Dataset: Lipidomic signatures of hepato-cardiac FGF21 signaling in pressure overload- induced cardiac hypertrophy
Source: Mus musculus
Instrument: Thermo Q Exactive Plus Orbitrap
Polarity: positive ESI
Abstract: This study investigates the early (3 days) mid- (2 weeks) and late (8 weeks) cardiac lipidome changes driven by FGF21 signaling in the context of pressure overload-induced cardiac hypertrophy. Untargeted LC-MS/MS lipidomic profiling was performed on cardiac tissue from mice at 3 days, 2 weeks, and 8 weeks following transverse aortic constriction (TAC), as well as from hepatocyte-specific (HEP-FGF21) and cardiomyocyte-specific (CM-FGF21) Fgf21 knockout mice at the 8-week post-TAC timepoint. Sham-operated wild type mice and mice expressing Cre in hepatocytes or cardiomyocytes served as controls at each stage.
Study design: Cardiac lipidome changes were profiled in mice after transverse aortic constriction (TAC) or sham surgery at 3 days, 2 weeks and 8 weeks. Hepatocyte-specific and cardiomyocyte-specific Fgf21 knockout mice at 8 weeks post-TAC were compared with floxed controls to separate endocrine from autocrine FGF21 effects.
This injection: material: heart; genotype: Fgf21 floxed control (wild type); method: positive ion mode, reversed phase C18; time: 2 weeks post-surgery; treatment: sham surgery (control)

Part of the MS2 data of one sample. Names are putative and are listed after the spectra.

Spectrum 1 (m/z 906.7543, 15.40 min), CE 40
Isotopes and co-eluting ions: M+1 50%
mz: 67.0550, RelativeIntensity: 0.63, ann: C5H7+
mz: 69.0706, RelativeIntensity: 0.19, ann: C5H9+
mz: 79.0548, RelativeIntensity: 0.34, ann: C6H7+
mz: 81.0705, RelativeIntensity: 0.66, ann: C6H9+
mz: 83.0862, RelativeIntensity: 0.13, ann: C6H11+
mz: 91.0547, RelativeIntensity: 0.43, ann: C7H7+
mz: 93.0703, RelativeIntensity: 0.29, ann: C7H9+
mz: 95.0860, RelativeIntensity: 0.51, ann: C7H11+
mz: 105.0701, RelativeIntensity: 0.20, ann: C8H9+
mz: 107.0857, RelativeIntensity: 0.16, ann: C8H11+
mz: 109.1015, RelativeIntensity: 0.22, ann: C8H13+
mz: 117.0702, RelativeIntensity: 0.14, ann: C9H9+
mz: 119.0856, RelativeIntensity: 0.16, ann: C9H11+
mz: 121.1013, RelativeIntensity: 0.13, ann: C9H13+
mz: 131.0855, RelativeIntensity: 0.17, ann: C10H11+
mz: 561.4870, RelativeIntensity: 1.00, ann: C36H65O4+
mz: 609.4863, RelativeIntensity: 0.35, ann: C40H65O4+
mz: 647.5026, RelativeIntensity: 0.22, ann: C43H67O4+
Spectrum 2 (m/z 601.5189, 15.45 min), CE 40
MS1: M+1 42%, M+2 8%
mz: 55.0551, RelativeIntensity: 0.31, ann: C4H7+
mz: 57.0708, RelativeIntensity: 0.08, ann: C4H9+
mz: 67.0550, RelativeIntensity: 0.73, ann: C5H7+
mz: 69.0706, RelativeIntensity: 0.34, ann: C5H9+
mz: 79.0548, RelativeIntensity: 0.23, ann: C6H7+
mz: 81.0705, RelativeIntensity: 0.73, ann: C6H9+
mz: 83.0861, RelativeIntensity: 0.22, ann: C6H11+
mz: 91.0547, RelativeIntensity: 0.11, ann: C7H7+
mz: 93.0703, RelativeIntensity: 0.23, ann: C7H9+
mz: 95.0860, RelativeIntensity: 0.58, ann: C7H11+
mz: 97.1016, RelativeIntensity: 0.13, ann: C7H13+
mz: 107.0858, RelativeIntensity: 0.12, ann: C8H11+
mz: 109.1014, RelativeIntensity: 0.22, ann: C8H13+
mz: 121.1013, RelativeIntensity: 0.12, ann: C9H13+
mz: 123.1169, RelativeIntensity: 0.09, ann: C9H15+
mz: 135.1167, RelativeIntensity: 0.09, ann: C10H15+
mz: 265.2523, RelativeIntensity: 0.10, ann: C18H33O+
mz: 601.5181, RelativeIntensity: 1.00, ann: precursor
Spectrum 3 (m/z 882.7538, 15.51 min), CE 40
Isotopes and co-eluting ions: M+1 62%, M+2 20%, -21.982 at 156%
mz: 67.0550, RelativeIntensity: 0.88, ann: C5H7+
mz: 69.0706, RelativeIntensity: 0.31, ann: C5H9+
mz: 79.0549, RelativeIntensity: 0.48, ann: C6H7+
mz: 81.0704, RelativeIntensity: 1.00, ann: C6H9+
mz: 91.0547, RelativeIntensity: 0.43, ann: C7H7+
mz: 93.0703, RelativeIntensity: 0.51, ann: C7H9+
mz: 95.0860, RelativeIntensity: 0.80, ann: C7H11+
mz: 105.0702, RelativeIntensity: 0.31, ann: C8H9+
mz: 107.0857, RelativeIntensity: 0.20, ann: C8H11+
mz: 109.1013, RelativeIntensity: 0.30, ann: C8H13+
mz: 119.0855, RelativeIntensity: 0.22, ann: C9H11+
mz: 121.1013, RelativeIntensity: 0.21, ann: C9H13+
mz: 337.2719, RelativeIntensity: 0.19
mz: 561.4867, RelativeIntensity: 0.27, ann: C36H65O4+
mz: 585.4866, RelativeIntensity: 0.65, ann: C38H65O4+
mz: 587.5016, RelativeIntensity: 0.37
mz: 597.4864, RelativeIntensity: 0.20, ann: C39H65O4+
mz: 599.5025, RelativeIntensity: 0.50, ann: C39H67O4+
Spectrum 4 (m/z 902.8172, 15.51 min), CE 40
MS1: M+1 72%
mz: 74.0971, RelativeIntensity: 0.56
mz: 75.1003, RelativeIntensity: 0.07
mz: 85.1018, RelativeIntensity: 0.21, ann: C6H13+
mz: 102.1281, RelativeIntensity: 1.00
mz: 184.0729, RelativeIntensity: 0.12, ann: C9H12O4+•
Spectrum 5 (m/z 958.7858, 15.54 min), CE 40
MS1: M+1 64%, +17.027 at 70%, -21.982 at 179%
mz: 67.0550, RelativeIntensity: 0.64, ann: C5H7+
mz: 69.0707, RelativeIntensity: 0.19, ann: C5H9+
mz: 79.0548, RelativeIntensity: 0.55, ann: C6H7+
mz: 81.0705, RelativeIntensity: 0.61, ann: C6H9+
mz: 91.0547, RelativeIntensity: 0.67, ann: C7H7+
mz: 93.0704, RelativeIntensity: 0.51, ann: C7H9+
mz: 95.0860, RelativeIntensity: 0.54, ann: C7H11+
mz: 102.1282, RelativeIntensity: 0.16
mz: 105.0702, RelativeIntensity: 0.40, ann: C8H9+
mz: 107.0860, RelativeIntensity: 0.24, ann: C8H11+
mz: 109.1014, RelativeIntensity: 0.20, ann: C8H13+
mz: 117.0701, RelativeIntensity: 0.23, ann: C9H9+
mz: 119.0858, RelativeIntensity: 0.24, ann: C9H11+
mz: 121.1015, RelativeIntensity: 0.15, ann: C9H13+
mz: 131.0855, RelativeIntensity: 0.25, ann: C10H11+
mz: 133.1014, RelativeIntensity: 0.14, ann: C10H13+
mz: 145.1002, RelativeIntensity: 0.13
mz: 613.5187, RelativeIntensity: 1.00, ann: C40H69O4+
Spectrum 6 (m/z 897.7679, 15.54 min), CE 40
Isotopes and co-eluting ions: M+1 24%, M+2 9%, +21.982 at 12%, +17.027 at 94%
mz: 67.0549, RelativeIntensity: 0.58, ann: C5H7+
mz: 69.0705, RelativeIntensity: 0.11, ann: C5H9+
mz: 79.0548, RelativeIntensity: 0.21, ann: C6H7+
mz: 81.0704, RelativeIntensity: 0.56, ann: C6H9+
mz: 82.0737, RelativeIntensity: 0.07
mz: 83.0860, RelativeIntensity: 0.06, ann: C6H11+
mz: 91.0546, RelativeIntensity: 0.13, ann: C7H7+
mz: 93.0703, RelativeIntensity: 0.17, ann: C7H9+
mz: 95.0858, RelativeIntensity: 0.40, ann: C7H11+
mz: 105.0701, RelativeIntensity: 0.08, ann: C8H9+
mz: 107.0857, RelativeIntensity: 0.09, ann: C8H11+
mz: 109.1013, RelativeIntensity: 0.13, ann: C8H13+
mz: 119.0855, RelativeIntensity: 0.06, ann: C9H11+
mz: 121.1012, RelativeIntensity: 0.07, ann: C9H13+
mz: 123.1167, RelativeIntensity: 0.05, ann: C9H15+
mz: 263.2361, RelativeIntensity: 0.06
mz: 599.5026, RelativeIntensity: 0.48
mz: 600.5057, RelativeIntensity: 1.00
Spectrum 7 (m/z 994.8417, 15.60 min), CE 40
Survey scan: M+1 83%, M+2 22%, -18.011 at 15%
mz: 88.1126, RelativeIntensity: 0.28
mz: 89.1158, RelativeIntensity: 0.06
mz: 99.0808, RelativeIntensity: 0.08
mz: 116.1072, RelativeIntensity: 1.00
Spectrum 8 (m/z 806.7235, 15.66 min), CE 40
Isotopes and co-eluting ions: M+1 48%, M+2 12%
mz: 57.0708, RelativeIntensity: 0.14, ann: C4H9+
mz: 67.0550, RelativeIntensity: 0.23, ann: C5H7+
mz: 69.0706, RelativeIntensity: 0.11, ann: C5H9+
mz: 71.0862, RelativeIntensity: 0.11, ann: C5H11+
mz: 81.0705, RelativeIntensity: 0.25, ann: C6H9+
mz: 83.0861, RelativeIntensity: 0.08, ann: C6H11+
mz: 86.0970, RelativeIntensity: 0.30, ann: C5H12N+
mz: 95.0859, RelativeIntensity: 0.24, ann: C7H11+
mz: 109.1014, RelativeIntensity: 0.16, ann: C8H13+
mz: 123.1168, RelativeIntensity: 0.07, ann: C9H15+
mz: 124.9999, RelativeIntensity: 0.22
mz: 184.0730, RelativeIntensity: 1.00, ann: C9H12O4+•
mz: 509.4555, RelativeIntensity: 0.24, ann: C32H61O4+
mz: 533.4561, RelativeIntensity: 0.21, ann: C34H61O4+
mz: 535.4722, RelativeIntensity: 0.07, ann: C34H63O4+
mz: 547.4710, RelativeIntensity: 0.18, ann: C35H63O4+
mz: 551.5016, RelativeIntensity: 0.11
mz: 561.4874, RelativeIntensity: 0.20, ann: C36H65O4+
Spectrum 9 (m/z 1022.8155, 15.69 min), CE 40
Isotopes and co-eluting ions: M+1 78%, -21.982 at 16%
mz: 79.0548, RelativeIntensity: 0.30, ann: C6H7+
mz: 81.0704, RelativeIntensity: 0.26, ann: C6H9+
mz: 91.0547, RelativeIntensity: 0.50, ann: C7H7+
mz: 93.0703, RelativeIntensity: 0.21, ann: C7H9+
mz: 95.0859, RelativeIntensity: 0.20, ann: C7H11+
mz: 105.0702, RelativeIntensity: 0.22, ann: C8H9+
mz: 107.0857, RelativeIntensity: 0.10, ann: C8H11+
mz: 117.0700, RelativeIntensity: 0.18, ann: C9H9+
mz: 119.0856, RelativeIntensity: 0.14, ann: C9H11+
mz: 121.1012, RelativeIntensity: 0.08, ann: C9H13+
mz: 129.0698, RelativeIntensity: 0.12, ann: C10H9+
mz: 131.0854, RelativeIntensity: 0.19, ann: C10H11+
mz: 133.1011, RelativeIntensity: 0.09, ann: C10H13+
mz: 143.0853, RelativeIntensity: 0.09, ann: C11H11+
mz: 145.1009, RelativeIntensity: 0.11, ann: C11H13+
mz: 367.3197, RelativeIntensity: 0.09, ann: C23H43O3+
mz: 677.5494, RelativeIntensity: 1.00, ann: C45H73O4+
mz: 695.5023, RelativeIntensity: 0.16, ann: C47H67O4+
Spectrum 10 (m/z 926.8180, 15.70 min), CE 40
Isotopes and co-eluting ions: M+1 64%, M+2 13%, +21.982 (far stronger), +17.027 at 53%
mz: 67.0549, RelativeIntensity: 0.50, ann: C5H7+
mz: 68.0584, RelativeIntensity: 0.11
mz: 69.0705, RelativeIntensity: 0.15, ann: C5H9+
mz: 74.0971, RelativeIntensity: 1.00
mz: 79.0548, RelativeIntensity: 0.27, ann: C6H7+
mz: 81.0704, RelativeIntensity: 0.49, ann: C6H9+
mz: 82.0738, RelativeIntensity: 0.12
mz: 91.0545, RelativeIntensity: 0.21, ann: C7H7+
mz: 93.0702, RelativeIntensity: 0.21, ann: C7H9+
mz: 95.0859, RelativeIntensity: 0.39, ann: C7H11+
mz: 105.0704, RelativeIntensity: 0.17, ann: C8H9+
mz: 109.1016, RelativeIntensity: 0.12, ann: C8H13+
mz: 291.2317, RelativeIntensity: 0.17, ann: C19H31O2+
mz: 578.5134, RelativeIntensity: 0.15, ann: C36H68NO4+
mz: 601.5146, RelativeIntensity: 0.20
mz: 627.5129, RelativeIntensity: 0.15
mz: 628.5311, RelativeIntensity: 0.15, ann: C40H70NO4+
mz: 629.5299, RelativeIntensity: 0.21
Spectrum 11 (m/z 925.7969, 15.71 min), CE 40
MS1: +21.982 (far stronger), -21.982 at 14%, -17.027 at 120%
mz: 67.0550, RelativeIntensity: 1.00, ann: C5H7+
mz: 69.0706, RelativeIntensity: 0.29, ann: C5H9+
mz: 79.0548, RelativeIntensity: 0.53, ann: C6H7+
mz: 81.0705, RelativeIntensity: 0.88, ann: C6H9+
mz: 91.0547, RelativeIntensity: 0.56, ann: C7H7+
mz: 93.0703, RelativeIntensity: 0.49, ann: C7H9+
mz: 95.0859, RelativeIntensity: 0.61, ann: C7H11+
mz: 96.0893, RelativeIntensity: 0.25
mz: 105.0702, RelativeIntensity: 0.29, ann: C8H9+
mz: 131.0856, RelativeIntensity: 0.26, ann: C10H11+
mz: 576.5043, RelativeIntensity: 0.25, ann: C39H64N2O+•
mz: 577.5100, RelativeIntensity: 0.44, ann: C39H65N2O+
mz: 578.5121, RelativeIntensity: 0.28
mz: 626.5199, RelativeIntensity: 0.26, ann: C40H68NO4+
mz: 627.5261, RelativeIntensity: 0.38, ann: C40H69NO4+•
mz: 628.5306, RelativeIntensity: 0.43, ann: C40H70NO4+
mz: 651.5258, RelativeIntensity: 0.28, ann: C42H69NO4+•
mz: 652.5298, RelativeIntensity: 0.31, ann: C42H70NO4+
Spectrum 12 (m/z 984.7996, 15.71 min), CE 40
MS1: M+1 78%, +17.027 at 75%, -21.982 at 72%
mz: 69.0705, RelativeIntensity: 0.16, ann: C5H9+
mz: 79.0548, RelativeIntensity: 0.42, ann: C6H7+
mz: 81.0705, RelativeIntensity: 0.51, ann: C6H9+
mz: 91.0547, RelativeIntensity: 0.90, ann: C7H7+
mz: 93.0703, RelativeIntensity: 0.40, ann: C7H9+
mz: 95.0860, RelativeIntensity: 0.41, ann: C7H11+
mz: 105.0704, RelativeIntensity: 0.37, ann: C8H9+
mz: 107.0860, RelativeIntensity: 0.16, ann: C8H11+
mz: 109.1015, RelativeIntensity: 0.19, ann: C8H13+
mz: 117.0700, RelativeIntensity: 0.34, ann: C9H9+
mz: 119.0854, RelativeIntensity: 0.26, ann: C9H11+
mz: 131.0852, RelativeIntensity: 0.37, ann: C10H11+
mz: 145.1009, RelativeIntensity: 0.21, ann: C11H13+
mz: 159.1170, RelativeIntensity: 0.16, ann: C12H15+
mz: 341.3046, RelativeIntensity: 0.19, ann: C21H41O3+
mz: 637.5175, RelativeIntensity: 0.18, ann: C42H69O4+
mz: 639.5339, RelativeIntensity: 1.00, ann: C42H71O4+
mz: 651.5325, RelativeIntensity: 0.22
Spectrum 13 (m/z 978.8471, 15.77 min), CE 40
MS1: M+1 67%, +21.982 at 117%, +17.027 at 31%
mz: 74.0971, RelativeIntensity: 1.00
mz: 81.0705, RelativeIntensity: 0.04, ann: C6H9+
mz: 88.1126, RelativeIntensity: 0.17
Spectrum 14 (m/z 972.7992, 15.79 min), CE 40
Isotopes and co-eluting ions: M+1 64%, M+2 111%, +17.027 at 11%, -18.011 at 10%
mz: 69.0706, RelativeIntensity: 0.22, ann: C5H9+
mz: 79.0548, RelativeIntensity: 0.64, ann: C6H7+
mz: 81.0705, RelativeIntensity: 0.58, ann: C6H9+
mz: 91.0547, RelativeIntensity: 0.98, ann: C7H7+
mz: 93.0703, RelativeIntensity: 0.52, ann: C7H9+
mz: 95.0860, RelativeIntensity: 0.41, ann: C7H11+
mz: 105.0702, RelativeIntensity: 0.49, ann: C8H9+
mz: 107.0858, RelativeIntensity: 0.24, ann: C8H11+
mz: 109.1014, RelativeIntensity: 0.19, ann: C8H13+
mz: 117.0699, RelativeIntensity: 0.33, ann: C9H9+
mz: 119.0857, RelativeIntensity: 0.34, ann: C9H11+
mz: 121.1013, RelativeIntensity: 0.23, ann: C9H13+
mz: 131.0854, RelativeIntensity: 0.35, ann: C10H11+
mz: 133.1012, RelativeIntensity: 0.23, ann: C10H13+
mz: 339.2887, RelativeIntensity: 0.18, ann: C21H39O3+
mz: 627.5340, RelativeIntensity: 1.00, ann: C41H71O4+
mz: 649.5183, RelativeIntensity: 0.28, ann: C43H69O4+
mz: 651.5328, RelativeIntensity: 0.26
Spectrum 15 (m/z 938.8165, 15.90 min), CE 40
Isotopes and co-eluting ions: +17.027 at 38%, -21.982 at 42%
mz: 67.0550, RelativeIntensity: 1.00, ann: C5H7+
mz: 69.0707, RelativeIntensity: 0.29, ann: C5H9+
mz: 79.0549, RelativeIntensity: 0.51, ann: C6H7+
mz: 81.0705, RelativeIntensity: 0.92, ann: C6H9+
mz: 91.0547, RelativeIntensity: 0.68, ann: C7H7+
mz: 93.0704, RelativeIntensity: 0.39, ann: C7H9+
mz: 95.0860, RelativeIntensity: 0.67, ann: C7H11+
mz: 105.0701, RelativeIntensity: 0.43, ann: C8H9+
mz: 109.1016, RelativeIntensity: 0.29, ann: C8H13+
mz: 117.0702, RelativeIntensity: 0.25, ann: C9H9+
mz: 119.0856, RelativeIntensity: 0.25, ann: C9H11+
mz: 131.0855, RelativeIntensity: 0.30, ann: C10H11+
mz: 590.5209, RelativeIntensity: 0.44
mz: 591.5275, RelativeIntensity: 0.43, ann: C37H69NO4+•
mz: 640.5394, RelativeIntensity: 0.30
mz: 641.5414, RelativeIntensity: 0.46, ann: C41H71NO4+•
mz: 650.5197, RelativeIntensity: 0.28
mz: 651.5251, RelativeIntensity: 0.37, ann: C42H69NO4+•
Spectrum 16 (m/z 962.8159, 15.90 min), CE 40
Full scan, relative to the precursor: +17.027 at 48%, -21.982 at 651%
mz: 67.0550, RelativeIntensity: 0.96, ann: C5H7+
mz: 69.0706, RelativeIntensity: 0.35, ann: C5H9+
mz: 79.0548, RelativeIntensity: 0.58, ann: C6H7+
mz: 81.0705, RelativeIntensity: 1.00, ann: C6H9+
mz: 83.0861, RelativeIntensity: 0.25, ann: C6H11+
mz: 91.0547, RelativeIntensity: 0.70, ann: C7H7+
mz: 93.0703, RelativeIntensity: 0.54, ann: C7H9+
mz: 95.0859, RelativeIntensity: 0.72, ann: C7H11+
mz: 105.0703, RelativeIntensity: 0.35, ann: C8H9+
mz: 107.0858, RelativeIntensity: 0.26, ann: C8H11+
mz: 109.1014, RelativeIntensity: 0.28, ann: C8H13+
mz: 119.0856, RelativeIntensity: 0.26, ann: C9H11+
mz: 121.1013, RelativeIntensity: 0.26, ann: C9H13+
mz: 131.0854, RelativeIntensity: 0.33, ann: C10H11+
mz: 615.5340, RelativeIntensity: 0.83, ann: C40H71O4+
mz: 629.5492, RelativeIntensity: 0.33, ann: C41H73O4+
mz: 649.5191, RelativeIntensity: 0.51, ann: C43H69O4+
mz: 665.5500, RelativeIntensity: 0.65, ann: C44H73O4+
Spectrum 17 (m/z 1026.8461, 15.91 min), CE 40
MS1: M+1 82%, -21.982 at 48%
mz: 79.0548, RelativeIntensity: 0.50, ann: C6H7+
mz: 81.0704, RelativeIntensity: 0.53, ann: C6H9+
mz: 91.0547, RelativeIntensity: 0.84, ann: C7H7+
mz: 93.0703, RelativeIntensity: 0.42, ann: C7H9+
mz: 95.0859, RelativeIntensity: 0.40, ann: C7H11+
mz: 105.0701, RelativeIntensity: 0.39, ann: C8H9+
mz: 107.0857, RelativeIntensity: 0.19, ann: C8H11+
mz: 109.1014, RelativeIntensity: 0.16, ann: C8H13+
mz: 117.0699, RelativeIntensity: 0.32, ann: C9H9+
mz: 119.0856, RelativeIntensity: 0.25, ann: C9H11+
mz: 121.1012, RelativeIntensity: 0.17, ann: C9H13+
mz: 129.0698, RelativeIntensity: 0.19, ann: C10H9+
mz: 131.0854, RelativeIntensity: 0.39, ann: C10H11+
mz: 133.1010, RelativeIntensity: 0.17, ann: C10H13+
mz: 145.1009, RelativeIntensity: 0.22, ann: C11H13+
mz: 313.2512, RelativeIntensity: 0.16
mz: 679.5648, RelativeIntensity: 1.00, ann: C45H75O4+
mz: 699.5333, RelativeIntensity: 0.37, ann: C47H71O4+
Spectrum 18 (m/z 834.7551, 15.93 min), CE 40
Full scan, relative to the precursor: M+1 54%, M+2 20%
mz: 67.0550, RelativeIntensity: 0.83, ann: C5H7+
mz: 69.0706, RelativeIntensity: 0.41, ann: C5H9+
mz: 71.0862, RelativeIntensity: 0.32, ann: C5H11+
mz: 79.0548, RelativeIntensity: 0.25, ann: C6H7+
mz: 81.0704, RelativeIntensity: 0.84, ann: C6H9+
mz: 83.0861, RelativeIntensity: 0.29, ann: C6H11+
mz: 93.0703, RelativeIntensity: 0.22, ann: C7H9+
mz: 95.0859, RelativeIntensity: 0.85, ann: C7H11+
mz: 97.1016, RelativeIntensity: 0.17, ann: C7H13+
mz: 109.1014, RelativeIntensity: 0.31, ann: C8H13+
mz: 184.0730, RelativeIntensity: 0.57, ann: C9H12O4+•
mz: 535.4709, RelativeIntensity: 0.48, ann: C34H63O4+
mz: 537.4864, RelativeIntensity: 0.84, ann: C34H65O4+
mz: 549.4866, RelativeIntensity: 0.30, ann: C35H65O4+
mz: 561.4866, RelativeIntensity: 1.00, ann: C36H65O4+
mz: 563.5023, RelativeIntensity: 0.44, ann: C36H67O4+
mz: 575.5021, RelativeIntensity: 0.96, ann: C37H67O4+
mz: 589.5176, RelativeIntensity: 0.22, ann: C38H69O4+
Spectrum 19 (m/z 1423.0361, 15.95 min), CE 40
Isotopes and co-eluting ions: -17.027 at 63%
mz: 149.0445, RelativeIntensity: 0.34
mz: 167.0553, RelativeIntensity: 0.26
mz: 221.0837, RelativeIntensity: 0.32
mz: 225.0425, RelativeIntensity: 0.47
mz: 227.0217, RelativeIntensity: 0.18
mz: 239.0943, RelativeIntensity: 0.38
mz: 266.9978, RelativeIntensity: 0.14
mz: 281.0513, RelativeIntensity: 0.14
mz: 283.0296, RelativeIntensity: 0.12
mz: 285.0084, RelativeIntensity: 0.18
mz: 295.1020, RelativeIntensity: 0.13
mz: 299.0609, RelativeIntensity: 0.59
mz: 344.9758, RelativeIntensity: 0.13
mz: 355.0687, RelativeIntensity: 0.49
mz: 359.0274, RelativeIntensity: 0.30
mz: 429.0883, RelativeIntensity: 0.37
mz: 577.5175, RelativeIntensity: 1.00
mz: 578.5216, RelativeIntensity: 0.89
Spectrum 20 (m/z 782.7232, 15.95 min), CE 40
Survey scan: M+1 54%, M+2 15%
mz: 55.0551, RelativeIntensity: 0.14, ann: C4H7+
mz: 57.0708, RelativeIntensity: 0.67, ann: C4H9+
mz: 67.0550, RelativeIntensity: 0.36, ann: C5H7+
mz: 69.0707, RelativeIntensity: 0.18, ann: C5H9+
mz: 71.0863, RelativeIntensity: 0.44, ann: C5H11+
mz: 81.0705, RelativeIntensity: 0.35, ann: C6H9+
mz: 83.0863, RelativeIntensity: 0.16, ann: C6H11+
mz: 85.1018, RelativeIntensity: 0.22, ann: C6H13+
mz: 86.0970, RelativeIntensity: 0.18, ann: C5H12N+
mz: 88.1126, RelativeIntensity: 0.14, ann: C5H14N+
mz: 95.0860, RelativeIntensity: 0.51, ann: C7H11+
mz: 109.1016, RelativeIntensity: 0.21, ann: C8H13+
mz: 125.0000, RelativeIntensity: 0.16
mz: 184.0731, RelativeIntensity: 0.72, ann: C9H12O4+•
mz: 495.4369, RelativeIntensity: 0.12
mz: 509.4552, RelativeIntensity: 1.00, ann: C32H61O4+
mz: 523.4716, RelativeIntensity: 0.88, ann: C33H63O4+
mz: 537.4869, RelativeIntensity: 0.82, ann: C34H65O4+

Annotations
1 (906.7543): triacylglycerol; TG 55:8; C58H96O6; [M+NH4]+. Sum composition; the individual chains are not resolved.
2 (601.5189): The ion is C39H69O4+. Likely class: Glycerolipids.
3 (882.7538): Likely formula C56H96O6 ([M+NH4]+, ion C56H100NO6+). Likely class: Glycerolipids. Estimated probability 0.96.
4 (902.8172): The ion is C57H108NO6+. Likely class: Glycerolipids.
5 (958.7858): Likely formula C62H100O6 ([M+NH4]+, ion C62H104NO6+). Estimated probability 0.98.
6 (897.7679): The ion is C56H101N2O6+. Another ion of the same compound would help confirm this. Estimated probability 0.92.
7 (994.8417): Not annotated.
8 (806.7235): The ion is best explained as C50H96NO6+.
9 (1022.8155): Tentative composition C67H108NO6+.
10 (926.8180): The ion is C59H108NO6+. Likely class: Glycerolipids.
11 (925.7969): The ion is C58H105N2O6+. Another ion of the same compound would help confirm this. Estimated probability 0.98.
12 (984.7996): The ion is C64H106NO6+. Likely class: Glycerolipids. Estimated probability 0.99.
13 (978.8471): The ion is C63H112NO6+.
14 (972.7992): [M+NH4]+ of TG 60:10, C63H102O6 (rule-based lipid annotation).
15 (938.8165): The ion is C60H108NO6+. Likely class: Glycerolipids. Estimated probability 0.97.
16 (962.8159): Likely formula C62H104O6 ([M+NH4]+, ion C62H108NO6+). Likely class: Glycerolipids.
17 (1026.8461): Tentative composition C67H112NO6+.
18 (834.7551): Level 4: C52H100NO6+.
19 (1423.0361): Unassigned.
20 (782.7232): Formula only (level 4): ion C48H96NO6+; adduct uncertain.
